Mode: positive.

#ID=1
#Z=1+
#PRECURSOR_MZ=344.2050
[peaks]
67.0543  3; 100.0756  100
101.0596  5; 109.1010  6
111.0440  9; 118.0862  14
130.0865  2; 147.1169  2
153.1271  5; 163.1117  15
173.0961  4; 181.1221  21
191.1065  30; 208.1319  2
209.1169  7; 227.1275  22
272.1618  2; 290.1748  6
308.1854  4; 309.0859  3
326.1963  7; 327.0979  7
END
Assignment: Likely formula C17H29NO6 ([M+H]+, ion C17H30NO6+). (p = 0.72). Retention 3.9 min.

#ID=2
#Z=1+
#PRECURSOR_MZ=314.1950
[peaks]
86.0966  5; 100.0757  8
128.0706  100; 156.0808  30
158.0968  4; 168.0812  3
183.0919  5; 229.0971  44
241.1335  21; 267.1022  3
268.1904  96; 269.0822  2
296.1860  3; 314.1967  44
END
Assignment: Composition C16H28NO5+; not identified further. (p = 0.98). Retention 3.3 min.

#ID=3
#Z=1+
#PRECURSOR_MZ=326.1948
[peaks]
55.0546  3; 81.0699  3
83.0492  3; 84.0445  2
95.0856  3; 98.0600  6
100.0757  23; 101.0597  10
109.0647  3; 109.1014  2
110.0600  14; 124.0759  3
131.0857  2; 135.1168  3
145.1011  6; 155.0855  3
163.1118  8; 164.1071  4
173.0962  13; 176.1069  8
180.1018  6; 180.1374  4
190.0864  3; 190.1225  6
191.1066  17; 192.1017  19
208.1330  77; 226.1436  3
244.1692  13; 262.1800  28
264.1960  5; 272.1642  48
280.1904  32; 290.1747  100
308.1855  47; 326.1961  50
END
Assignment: Composition C17H28NO5+; not identified further. (p = 0.99). Retention 3.9 min.

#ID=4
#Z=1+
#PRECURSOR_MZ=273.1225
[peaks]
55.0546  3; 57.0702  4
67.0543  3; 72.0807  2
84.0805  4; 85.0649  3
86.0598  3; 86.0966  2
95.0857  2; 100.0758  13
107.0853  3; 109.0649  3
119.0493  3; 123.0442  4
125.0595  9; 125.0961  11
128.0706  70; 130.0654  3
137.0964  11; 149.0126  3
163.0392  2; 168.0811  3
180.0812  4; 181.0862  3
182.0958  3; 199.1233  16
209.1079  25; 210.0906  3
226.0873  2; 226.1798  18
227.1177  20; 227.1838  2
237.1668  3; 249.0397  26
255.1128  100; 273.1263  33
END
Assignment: Composition C15H17N2O3+; not identified further. May be an in-source fragment. (p = 1.00). Retention 3.2 min.

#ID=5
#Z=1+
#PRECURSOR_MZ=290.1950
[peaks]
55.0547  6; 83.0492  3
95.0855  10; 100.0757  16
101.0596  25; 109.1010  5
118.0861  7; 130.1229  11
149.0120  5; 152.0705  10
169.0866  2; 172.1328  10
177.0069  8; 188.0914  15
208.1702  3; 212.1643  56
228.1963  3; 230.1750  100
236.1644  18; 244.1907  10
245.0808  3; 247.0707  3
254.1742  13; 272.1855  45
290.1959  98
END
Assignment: Likely formula C14H27NO5 ([M+H]+, ion C14H28NO5+). (p = 0.95). Retention 3.3 min.

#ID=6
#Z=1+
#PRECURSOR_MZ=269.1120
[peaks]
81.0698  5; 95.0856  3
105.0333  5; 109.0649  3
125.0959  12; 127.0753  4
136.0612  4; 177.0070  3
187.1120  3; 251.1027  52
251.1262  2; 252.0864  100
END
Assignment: Composition C12H17N2O5+; not identified further. (p = 0.98). Retention 3.8 min.

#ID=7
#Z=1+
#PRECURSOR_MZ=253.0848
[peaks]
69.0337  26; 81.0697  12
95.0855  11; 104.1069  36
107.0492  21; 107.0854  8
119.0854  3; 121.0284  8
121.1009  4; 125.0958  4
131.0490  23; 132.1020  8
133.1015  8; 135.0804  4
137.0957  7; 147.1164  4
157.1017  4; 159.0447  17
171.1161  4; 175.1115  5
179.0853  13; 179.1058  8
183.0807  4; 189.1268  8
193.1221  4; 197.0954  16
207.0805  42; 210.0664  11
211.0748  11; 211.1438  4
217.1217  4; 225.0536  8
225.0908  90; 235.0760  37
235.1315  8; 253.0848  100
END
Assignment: Composition C16H13O3+; not identified further. (p = 1.00). Retention 3.8 min.

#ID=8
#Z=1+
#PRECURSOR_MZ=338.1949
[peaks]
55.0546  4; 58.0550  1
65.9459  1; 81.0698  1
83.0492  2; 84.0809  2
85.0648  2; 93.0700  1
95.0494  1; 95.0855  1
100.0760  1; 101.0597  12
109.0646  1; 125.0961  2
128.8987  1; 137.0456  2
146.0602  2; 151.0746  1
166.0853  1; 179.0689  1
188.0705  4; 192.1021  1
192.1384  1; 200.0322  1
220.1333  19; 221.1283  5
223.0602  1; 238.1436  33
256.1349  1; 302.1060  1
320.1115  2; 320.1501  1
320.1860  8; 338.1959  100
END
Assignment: Composition C18H28NO5+; not identified further. (p = 0.98). Retention 3.4 min.
Structure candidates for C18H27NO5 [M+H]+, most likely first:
Neosarranicine, CC=C(C)C(=O)OC1CCN2CCC(COC(=O)C(=CC)CO)C12 0.11
3,6-tigloyloxy-7-hydroxytropane, CC=C(C)C(=O)OC1CC2C(O)C(OC(=O)C(C)=CC)C(C1)N2C 0.05
something else 0.84

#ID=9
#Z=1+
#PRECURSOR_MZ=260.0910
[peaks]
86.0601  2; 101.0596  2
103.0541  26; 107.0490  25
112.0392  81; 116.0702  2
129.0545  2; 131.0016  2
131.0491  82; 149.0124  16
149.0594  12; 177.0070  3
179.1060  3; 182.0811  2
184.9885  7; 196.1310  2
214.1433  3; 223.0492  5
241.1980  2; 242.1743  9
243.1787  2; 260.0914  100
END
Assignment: Composition C14H14NO4+; not identified further. (p = 0.98). Retention 3.2 min.

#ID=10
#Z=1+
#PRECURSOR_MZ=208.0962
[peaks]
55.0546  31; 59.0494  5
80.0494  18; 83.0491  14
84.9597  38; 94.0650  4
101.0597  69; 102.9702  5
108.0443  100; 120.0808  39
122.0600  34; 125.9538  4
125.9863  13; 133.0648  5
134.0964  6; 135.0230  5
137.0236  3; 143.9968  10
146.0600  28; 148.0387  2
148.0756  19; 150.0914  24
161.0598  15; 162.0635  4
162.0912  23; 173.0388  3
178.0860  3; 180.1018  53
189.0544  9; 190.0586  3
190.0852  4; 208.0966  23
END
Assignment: Composition C11H14NO3+; not identified further. (p = 0.99). Retention 3.4 min.

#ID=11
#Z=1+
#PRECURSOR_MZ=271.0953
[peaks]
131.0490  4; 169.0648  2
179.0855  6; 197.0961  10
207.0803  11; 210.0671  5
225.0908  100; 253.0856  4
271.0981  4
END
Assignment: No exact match. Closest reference: 3-phenyllactic acid, O=C(O)C(O)Cc1ccccc1 ([M+H]+ 167.0703), shifted by +104.0262 (+C7H4O). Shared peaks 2, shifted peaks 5. So [M+H]+ of C16H14O4. The formula is firmer than the structure. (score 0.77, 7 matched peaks). Retention 3.8 min.

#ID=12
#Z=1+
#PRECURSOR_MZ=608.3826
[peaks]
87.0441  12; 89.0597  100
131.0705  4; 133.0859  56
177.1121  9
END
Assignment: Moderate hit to HO-PEG13-OH, OCCOCCOCCOCCOCCOCCOCCOCCOCCOCCOCCOCCOCCO; C26H54O14 as [M+NH4]+. The formula is firmer than the structure. Retention 3.5 min.

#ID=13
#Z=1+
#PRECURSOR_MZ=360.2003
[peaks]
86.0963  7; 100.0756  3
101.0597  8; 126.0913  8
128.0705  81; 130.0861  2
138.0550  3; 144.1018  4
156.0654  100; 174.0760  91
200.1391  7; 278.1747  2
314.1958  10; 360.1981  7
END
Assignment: Composition C17H30NO7+; not identified further. (p = 0.97). Retention 3.2 min.

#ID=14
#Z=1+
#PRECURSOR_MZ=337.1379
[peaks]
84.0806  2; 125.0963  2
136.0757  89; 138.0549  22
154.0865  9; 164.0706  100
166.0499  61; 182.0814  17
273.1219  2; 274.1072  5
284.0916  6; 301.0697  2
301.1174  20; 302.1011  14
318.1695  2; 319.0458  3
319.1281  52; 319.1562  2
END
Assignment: Composition C16H21N2O6+; not identified further. (p = 0.98). Retention 3.2 min.

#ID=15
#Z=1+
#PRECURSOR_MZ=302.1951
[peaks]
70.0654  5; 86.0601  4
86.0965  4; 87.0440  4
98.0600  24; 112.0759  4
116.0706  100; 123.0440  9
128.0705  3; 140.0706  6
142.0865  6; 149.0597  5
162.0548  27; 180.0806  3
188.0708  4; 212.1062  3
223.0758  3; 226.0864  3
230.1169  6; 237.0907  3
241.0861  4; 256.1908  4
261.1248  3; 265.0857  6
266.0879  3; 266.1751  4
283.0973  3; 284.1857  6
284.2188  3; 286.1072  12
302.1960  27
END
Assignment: Composition C15H28NO5+; not identified further. (p = 0.99). Retention 3.2 min.

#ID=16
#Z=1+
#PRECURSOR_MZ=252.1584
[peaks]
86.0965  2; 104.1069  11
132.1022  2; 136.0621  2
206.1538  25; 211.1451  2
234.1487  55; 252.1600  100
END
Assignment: Likely formula C14H21NO3 ([M+H]+, ion C14H22NO3+). (p = 0.90). Retention 3.6 min.
Structure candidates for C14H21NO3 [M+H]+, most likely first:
CC(C)CC(NCCc1ccc(O)cc1)C(=O)O 0.10
8-(5-hydroxy-6-methyl-2-pyridinyl)octanoic acid, Cc1nc(CCCCCCCC(=O)O)ccc1O 0.06
2-[(2-hydroxy-2-phenylethyl)amino]-4-methylpentanoic acid, CC(C)CC(NCC(O)c1ccccc1)C(=O)O 0.05
something else 0.79

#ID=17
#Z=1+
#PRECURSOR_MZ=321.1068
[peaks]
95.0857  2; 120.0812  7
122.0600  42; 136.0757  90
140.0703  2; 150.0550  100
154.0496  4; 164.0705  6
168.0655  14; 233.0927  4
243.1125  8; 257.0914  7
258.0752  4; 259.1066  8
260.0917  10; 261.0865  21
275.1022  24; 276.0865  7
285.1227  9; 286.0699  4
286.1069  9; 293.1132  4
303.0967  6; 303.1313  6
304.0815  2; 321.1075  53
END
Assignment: Composition C15H17N2O6+; not identified further. (p = 0.99). Retention 3.3 min.

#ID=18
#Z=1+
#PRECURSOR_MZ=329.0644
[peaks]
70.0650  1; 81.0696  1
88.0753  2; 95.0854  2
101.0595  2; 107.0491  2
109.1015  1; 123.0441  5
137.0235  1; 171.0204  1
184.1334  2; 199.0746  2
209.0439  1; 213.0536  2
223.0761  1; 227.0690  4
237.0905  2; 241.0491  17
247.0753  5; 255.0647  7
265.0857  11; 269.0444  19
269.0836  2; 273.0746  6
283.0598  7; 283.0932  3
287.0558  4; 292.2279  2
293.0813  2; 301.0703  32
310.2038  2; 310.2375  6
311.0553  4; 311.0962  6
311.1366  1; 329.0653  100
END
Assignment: Composition C17H13O7+; not identified further. (p = 0.99). Retention 3.4 min.
Structure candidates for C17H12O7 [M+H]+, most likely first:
O=C1OC(=Cc2ccc(O)c(O)c2)C(O)=C1c1ccc(O)c(O)c1 0.22
something else 0.78

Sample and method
Organism: Ovis aries
Acquired on: Q Exactive
Sample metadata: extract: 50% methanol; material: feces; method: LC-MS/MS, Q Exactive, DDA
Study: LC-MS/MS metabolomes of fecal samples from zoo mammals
Tags: Feces
MassIVE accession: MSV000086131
